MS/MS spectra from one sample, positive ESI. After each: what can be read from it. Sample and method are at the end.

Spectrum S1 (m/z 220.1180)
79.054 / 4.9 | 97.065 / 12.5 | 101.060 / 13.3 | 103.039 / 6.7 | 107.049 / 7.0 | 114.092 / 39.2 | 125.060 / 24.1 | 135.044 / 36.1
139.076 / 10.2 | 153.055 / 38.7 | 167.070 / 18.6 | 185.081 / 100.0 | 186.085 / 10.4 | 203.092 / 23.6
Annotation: Ion formula C9H18NO5+; adduct and structure open. Eluted at 1.2 min.
Annotated peaks: 203.092 C9H15O5+ (NH3 lost); 185.081 C9H13O4+ (H2O + NH3 lost); 167.070 C9H11O3+ (2 H2O + NH3 lost); 153.055 C8H9O3+ (CH9NO2 lost); 139.076 C8H11O2+ (CH7NO3 lost); 135.044 C8H7O2+ (CH11NO3 lost); 125.060 C7H9O2+ (C2H9NO3 lost); 107.049 C7H7O+; 103.039 C4H7O3+; 101.060 C5H9O2+; 97.065 C6H9O+; 79.054 C6H7+

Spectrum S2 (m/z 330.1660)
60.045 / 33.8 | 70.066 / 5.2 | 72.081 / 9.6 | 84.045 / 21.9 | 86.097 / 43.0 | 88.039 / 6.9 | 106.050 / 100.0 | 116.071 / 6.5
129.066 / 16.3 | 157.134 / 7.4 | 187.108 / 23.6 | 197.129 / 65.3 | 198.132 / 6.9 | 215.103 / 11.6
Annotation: Ion formula C14H24N3O6+; adduct and structure open. Eluted at 1.2 min.
Annotated peaks: 215.103 C9H15N2O4+; 197.129 C10H17N2O2+; 187.108 C8H15N2O3+; 157.134 C8H17N2O+; 129.066 C5H9N2O2+; 116.071 C5H10NO2+; 106.050 C3H8NO3+; 88.039 C3H6NO2+; 86.097 C5H12N+; 84.045 C4H6NO+; 72.081 C4H10N+; 70.066 C4H8N+; 60.045 C2H6NO+

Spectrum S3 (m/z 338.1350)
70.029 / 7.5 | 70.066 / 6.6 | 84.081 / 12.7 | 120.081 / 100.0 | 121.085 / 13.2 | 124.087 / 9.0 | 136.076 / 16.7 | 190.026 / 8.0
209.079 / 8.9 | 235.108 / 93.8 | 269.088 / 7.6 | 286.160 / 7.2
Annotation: C15H20N3O6+; most likely C15H19N3O6 as [M+H]+. No structure assigned. Eluted at 1.2 min.
Candidates for C15H19N3O6 [M+H]+, with the chance of each: Asp-Phe-Gly, NC(CC(=O)O)C(=O)NC(Cc1ccccc1)C(=O)NCC(=O)O, p=47%; NC(CC(=O)NC(Cc1ccccc1)C(=O)NCC(=O)O)C(=O)O (in silico), p=3%; not listed, p=50%
Annotated peaks: 235.108 C12H15N2O3+; 136.076 C8H10NO+; 124.087 C6H10N3+; 120.081 C8H10N+; 84.081 C5H10N+; 70.066 C4H8N+; 70.029 C3H4NO+

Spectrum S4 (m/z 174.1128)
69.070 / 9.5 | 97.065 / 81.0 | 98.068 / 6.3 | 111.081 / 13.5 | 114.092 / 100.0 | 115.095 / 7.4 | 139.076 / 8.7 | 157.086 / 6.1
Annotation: Ion formula C8H16NO3+; adduct and structure open. Eluted at 1.2 min.
Annotated peaks: 157.086 C8H13O3+ (NH3 lost); 139.076 C8H11O2+ (H2O + NH3 lost); 114.092 C6H12NO+ (C2H4O2 lost); 111.081 C7H11O+ (CH5NO2 lost); 97.065 C6H9O+ (C2H7NO2 lost); 69.070 C5H9+

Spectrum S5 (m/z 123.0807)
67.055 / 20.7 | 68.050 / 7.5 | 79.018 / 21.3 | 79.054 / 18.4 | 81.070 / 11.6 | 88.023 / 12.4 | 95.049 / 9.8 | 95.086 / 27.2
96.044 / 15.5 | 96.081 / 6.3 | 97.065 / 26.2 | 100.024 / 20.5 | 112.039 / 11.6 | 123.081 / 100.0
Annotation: Ion formula C8H11O+; adduct and structure open. Eluted at 1.3 min.
Annotated peaks: 97.065 C6H9O+ (C2H2 lost); 95.086 C7H11+ (CO lost); 95.049 C6H7O+ (C2H4 lost); 81.070 C6H9+ (C2H2O lost); 79.054 C6H7+ (C2H4O lost); 79.018 C5H3O+ (C3H8 lost); 67.055 C5H7+ (C3H4O lost)

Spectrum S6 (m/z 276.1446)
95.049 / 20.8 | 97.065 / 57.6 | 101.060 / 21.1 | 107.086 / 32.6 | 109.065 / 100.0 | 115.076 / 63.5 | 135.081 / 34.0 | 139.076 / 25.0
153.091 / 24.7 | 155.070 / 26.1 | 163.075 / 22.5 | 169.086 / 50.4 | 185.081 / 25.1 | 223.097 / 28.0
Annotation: Ion formula C12H22NO6+; adduct and structure open. Eluted at 1.3 min.
Annotated peaks: 223.097 C12H15O4+ (2 H2O + NH3 lost); 185.081 C9H13O4+ (C3H9NO2 lost); 169.086 C9H13O3+; 163.075 C10H11O2+; 155.070 C8H11O3+; 153.091 C9H13O2+; 139.076 C8H11O2+; 135.081 C9H11O+; 115.076 C6H11O2+; 109.065 C7H9O+; 107.086 C8H11+; 101.060 C5H9O2+; 97.065 C6H9O+; 95.049 C6H7O+

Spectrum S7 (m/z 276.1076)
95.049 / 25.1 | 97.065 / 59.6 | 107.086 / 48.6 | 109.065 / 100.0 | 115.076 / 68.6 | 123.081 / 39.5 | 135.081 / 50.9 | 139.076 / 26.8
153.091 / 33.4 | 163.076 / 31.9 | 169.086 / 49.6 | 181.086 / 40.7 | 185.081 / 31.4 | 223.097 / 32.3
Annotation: Ion formula C11H18NO7+; adduct and structure open. Eluted at 1.3 min.
Annotated peaks: 185.081 C9H13O4+ (C2H5NO3 lost); 181.086 C10H13O3+ (CH5NO4 lost); 169.086 C9H13O3+; 163.076 C10H11O2+; 153.091 C9H13O2+; 139.076 C8H11O2+; 135.081 C9H11O+; 115.076 C6H11O2+; 109.065 C7H9O+; 107.086 C8H11+; 97.065 C6H9O+; 95.049 C6H7O+

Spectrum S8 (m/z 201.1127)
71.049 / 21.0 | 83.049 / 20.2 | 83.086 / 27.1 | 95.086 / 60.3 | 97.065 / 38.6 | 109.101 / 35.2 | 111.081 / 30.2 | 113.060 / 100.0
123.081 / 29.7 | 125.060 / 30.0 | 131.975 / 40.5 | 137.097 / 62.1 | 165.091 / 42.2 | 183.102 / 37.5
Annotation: Ion formula C10H17O4+; adduct and structure open. Eluted at 1.4 min.
Annotated peaks: 183.102 C10H15O3+ (H2O lost); 165.091 C10H13O2+ (2 H2O lost); 125.060 C7H9O2+ (C3H8O2 lost); 113.060 C6H9O2+ (C4H8O2 lost); 111.081 C7H11O+ (C3H6O3 lost); 109.101 C8H13+ (C2H4O4 lost); 97.065 C6H9O+; 95.086 C7H11+; 83.086 C6H11+; 83.049 C5H7O+; 71.049 C4H7O+

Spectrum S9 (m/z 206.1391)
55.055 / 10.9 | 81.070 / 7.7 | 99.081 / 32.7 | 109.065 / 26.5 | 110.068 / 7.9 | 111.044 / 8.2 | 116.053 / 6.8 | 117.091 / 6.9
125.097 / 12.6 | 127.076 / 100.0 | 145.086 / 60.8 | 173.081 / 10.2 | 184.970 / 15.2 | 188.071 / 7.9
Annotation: C9H20NO4+; most likely C9H16O4 as [M+NH4]+. No structure assigned. Eluted at 1.4 min.
Annotated peaks: 145.086 C7H13O3+ (C2H7NO lost); 127.076 C7H11O2+ (C2H9NO2 lost); 125.097 C8H13O+ (CH7NO3 lost); 117.091 C6H13O2+ (C3H7NO2 lost); 111.044 C6H7O2+ (C3H13NO2 lost); 109.065 C7H9O+ (C2H11NO3 lost); 99.081 C6H11O+; 81.070 C6H9+; 55.055 C4H7+

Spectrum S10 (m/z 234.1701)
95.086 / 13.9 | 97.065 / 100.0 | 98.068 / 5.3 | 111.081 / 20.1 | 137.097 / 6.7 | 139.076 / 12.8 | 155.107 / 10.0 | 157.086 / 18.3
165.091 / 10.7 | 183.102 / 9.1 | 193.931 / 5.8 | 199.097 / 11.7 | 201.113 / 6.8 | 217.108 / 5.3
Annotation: C11H24NO4+; most likely C11H20O4 as [M+NH4]+. No structure assigned. Eluted at 1.4 min.
Annotated peaks: 157.086 C8H13O3+ (C3H11NO lost); 155.107 C9H15O2+ (C2H9NO2 lost); 139.076 C8H11O2+ (C3H13NO2 lost); 111.081 C7H11O+; 97.065 C6H9O+; 95.086 C7H11+

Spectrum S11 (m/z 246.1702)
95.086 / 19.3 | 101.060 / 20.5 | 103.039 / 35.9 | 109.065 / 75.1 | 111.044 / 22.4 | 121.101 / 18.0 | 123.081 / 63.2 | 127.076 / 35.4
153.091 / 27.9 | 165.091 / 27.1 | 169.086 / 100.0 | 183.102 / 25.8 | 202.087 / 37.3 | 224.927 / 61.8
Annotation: C12H24NO4+; most likely C12H20O4 as [M+NH4]+. No structure assigned. Eluted at 1.5 min.
Annotated peaks: 183.102 C10H15O3+ (C2H9NO lost); 169.086 C9H13O3+ (C3H11NO lost); 165.091 C10H13O2+ (C2H11NO2 lost); 153.091 C9H13O2+ (C3H11NO2 lost); 127.076 C7H11O2+; 111.044 C6H7O2+; 109.065 C7H9O+; 103.039 C4H7O3+; 101.060 C5H9O2+; 95.086 C7H11+

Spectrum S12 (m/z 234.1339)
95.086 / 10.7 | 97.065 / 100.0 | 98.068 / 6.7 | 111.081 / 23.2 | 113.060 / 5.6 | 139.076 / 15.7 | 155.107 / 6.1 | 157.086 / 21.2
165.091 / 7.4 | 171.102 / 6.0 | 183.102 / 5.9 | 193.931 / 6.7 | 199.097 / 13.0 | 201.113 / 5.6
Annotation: Ion formula C10H20NO5+; adduct and structure open. Eluted at 1.5 min.
Annotated peaks: 199.097 C10H15O4+ (H2O + NH3 lost); 171.102 C9H15O3+ (CH5NO2 lost); 157.086 C8H13O3+ (C2H7NO2 lost); 155.107 C9H15O2+ (CH5NO3 lost); 139.076 C8H11O2+ (C2H9NO3 lost); 113.060 C6H9O2+; 111.081 C7H11O+; 97.065 C6H9O+; 95.086 C7H11+

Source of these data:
Sample origin: Mus musculus
Instrument: Q Exactive
Sample metadata: treatment: mono-colonized with Bacteroides uniformis; material: feces
Title: Mono-Colonized GF Reporter Mice
MassIVE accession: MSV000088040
